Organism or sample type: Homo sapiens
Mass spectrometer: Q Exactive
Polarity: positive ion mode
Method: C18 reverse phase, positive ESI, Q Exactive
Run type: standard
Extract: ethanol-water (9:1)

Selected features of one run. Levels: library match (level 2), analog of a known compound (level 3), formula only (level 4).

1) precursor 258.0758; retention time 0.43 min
'84.960': 1, '140.068': 1, '168.081': 1, '212.070': 4, '214.086': 100 C13H12NO2+, '215.090': 13, '234.952': 5, '258.076': 30 C14H12NO4+ precursor
ID: Tentative composition C14H12NO4+. (p = 0.80)

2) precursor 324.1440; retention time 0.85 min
'64.978': 1, '90.977': 1, '121.065': 1, '164.107': 43 C10H14NO+, '165.110': 5, '166.087': 1, '188.107': 5 C12H14NO+, '190.122': 4 C12H16NO+, '192.103': 2, '194.119': 2, '206.118': 2, '216.102': 16 C13H14NO2+, '217.106': 1, '233.104': 4, '234.112': 100 C13H16NO3+, '235.116': 13, '262.144': 51 C15H20NO3+, '263.147': 10, '280.154': 30 C15H22NO4+, '281.158': 6, '306.133': 1, '317.983': 1, '324.144': 27 C16H22NO6+ precursor
ID: Tentative composition C16H22NO6+. (p = 0.63)

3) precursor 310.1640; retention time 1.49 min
'58.085': 6, '73.029': 25 C3H5O2+, '74.053': 6, '89.060': 31 C4H9O2+, '95.086': 6 C7H11+, '101.023': 54 C4H5O3+, '129.055': 36 C6H9O3+, '133.086': 9 C6H13O3+, '155.176': 7, '164.107': 41 C10H14NO+, '246.112': 54 C14H16NO3+, '292.154': 100 C16H22NO4+, '293.156': 15, '310.165': 25 C16H24NO5+ precursor
ID: Ion formula C16H24NO5+; adduct and structure open. (p = 0.99)

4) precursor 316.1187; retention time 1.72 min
'105.034': 15 C7H5O+, '106.037': 2, '149.060': 100 C9H9O2+, '150.063': 15, '151.065': 1, '212.107': 2, '240.102': 31 C15H14NO2+, '241.106': 5, '272.128': 21 C16H18NO3+, '273.131': 4, '298.108': 1, '316.118': 6 C17H18NO5+ precursor
ID: Likely formula C17H17NO5 ([M+H]+, ion C17H18NO5+). (p = 0.89)

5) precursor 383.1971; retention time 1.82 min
'100.060': 2, '120.135': 2, '123.861': 2, '131.887': 2, '164.107': 5 C10H14NO+, '166.086': 3, '178.086': 100 C10H12NO2+, '179.090': 11, '181.110': 13 C10H15NO2+•, '192.103': 4 C11H14NO2+, '204.859': 2, '338.161': 4, '340.176': 9, '366.154': 3, '383.196': 29 C22H27N2O4+ precursor
ID: Ion formula C22H27N2O4+; adduct and structure open. Another ion of the same compound would help confirm this. (p = 0.94)

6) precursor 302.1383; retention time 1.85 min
'57.070': 2 C4H9+, '71.013': 4 C3H3O2+, '89.023': 26 C3H5O3+, '91.006': 3, '145.086': 4 C7H13O3+, '170.155': 3, '237.910': 4, '243.102': 2 C15H15O3+, '256.098': 5 C15H14NO3+, '270.112': 9 C16H16NO3+, '274.107': 35 C15H16NO4+, '275.111': 4, '302.138': 100 C17H20NO4+ precursor
ID: Ion C17H20NO4+; neutral C17H19NO4, RDBE 9; structure open.

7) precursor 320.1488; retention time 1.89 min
'70.065': 1, '79.054': 1, '86.060': 1, '98.060': 8 C5H8NO+, '107.049': 1 C7H7O+, '112.076': 13 C6H10NO+, '121.065': 1, '136.112': 6 C9H14N+, '150.091': 2 C9H12NO+, '151.099': 3 C9H13NO+•, '152.107': 4 C9H14NO+, '164.107': 2 C10H14NO+, '188.107': 2 C12H14NO+, '189.054': 2 C11H9O3+, '201.114': 1, '222.076': 1 C11H12NO4+, '228.066': 1, '228.102': 2 C14H14NO2+, '229.107': 1, '230.117': 1, '246.112': 1, '256.096': 1, '273.095': 5, '274.107': 23 C15H16NO4+, '275.110': 5, '290.102': 1, '291.105': 9, '292.118': 8 C15H18NO5+, '293.120': 2, '301.073': 3, '302.138': 3 C17H20NO4+, '320.149': 100 C17H22NO5+ precursor
ID: Likely formula C17H21NO5 ([M+H]+, ion C17H22NO5+). (p = 0.91)

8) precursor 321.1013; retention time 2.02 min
'73.889': 4, '81.911': 3, '89.024': 6, '93.879': 4, '108.045': 4, '124.087': 29 C6H10N3+, '134.060': 15 C8H8NO+, '136.076': 5 C8H10NO+, '198.022': 17 C8H8NO3S+, '204.044': 43 C6H10N3O3S+, '206.118': 5, '255.124': 14 C14H15N4O+, '274.109': 8, '292.119': 5, '321.101': 100 C14H17N4O3S+ precursor
ID: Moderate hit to N4-Acetylsulfamethazine, CC(O)=Nc1ccc(S(=O)(=O)Nc2nc(C)cc(C)n2)cc1; C14H16N4O3S as [M+H]+. The formula is firmer than the structure. Compound class: Benzenoids / Benzene and substituted derivatives.

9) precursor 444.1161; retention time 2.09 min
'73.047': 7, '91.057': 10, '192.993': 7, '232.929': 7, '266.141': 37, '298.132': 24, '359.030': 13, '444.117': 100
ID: Unassigned.

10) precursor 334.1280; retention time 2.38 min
'54.923': 3, '70.065': 6 C4H8N+, '71.086': 3, '78.000': 3, '84.070': 2, '86.060': 28 C4H8NO+, '98.060': 73 C5H8NO+, '99.063': 5, '105.033': 6 C7H5O+, '106.037': 3, '119.049': 7 C8H7O+, '124.076': 6 C7H10NO+, '147.044': 20 C9H7O2+, '149.060': 100 C9H9O2+, '150.063': 90, '151.064': 5, '175.039': 62 C10H7O3+, '175.076': 5 C11H11O2+, '176.043': 4, '201.015': 3, '221.045': 6 C11H9O5+, '221.081': 13 C12H13O4+, '249.075': 7 C13H13O5+, '260.092': 37 C14H14NO4+, '261.096': 5, '270.076': 3, '288.086': 27 C15H14NO5+, '306.096': 12 C15H16NO6+, '306.132': 17 C16H20NO5+, '334.128': 59 C17H20NO6+ precursor
ID: Likely formula C17H19NO6 ([M+H]+, ion C17H20NO6+). (p = 0.91)

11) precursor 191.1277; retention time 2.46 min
'59.050': 1, '73.065': 100 C4H9O+, '74.068': 4, '101.060': 69 C5H9O2+, '102.063': 6, '105.963': 4, '116.966': 4, '125.071': 2, '128.019': 18, '131.107': 3, '133.065': 2, '139.982': 8, '146.030': 2, '166.982': 1, '167.977': 20, '191.129': 1 C9H19O4+ precursor
ID: Likely formula C9H18O4 ([M+H]+, ion C9H19O4+). (p = 0.93).
Chance of each structure for C9H18O4 [M+H]+: 1-(1-methoxypropan-2-yloxy)propan-2-yl acetate, COCC(C)OCC(C)OC(C)=O 0.35; something else 0.65

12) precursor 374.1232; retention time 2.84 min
'53.998': 4 C2NO+, '59.061': 8, '65.011': 5, '90.977': 12, '132.829': 6, '282.075': 13 C16H12NO4+, '286.072': 7 C15H12NO5+, '300.086': 97 C16H14NO5+, '301.090': 13, '314.065': 76 C16H12NO6+, '314.103': 22 C17H16NO5+, '315.070': 8, '318.096': 9 C16H16NO6+, '328.117': 11 C18H18NO5+, '335.337': 7, '346.092': 100 C17H16NO7+, '347.096': 25
ID: Likely formula C19H19NO7 ([M+H]+, ion C19H20NO7+). (p = 0.77)
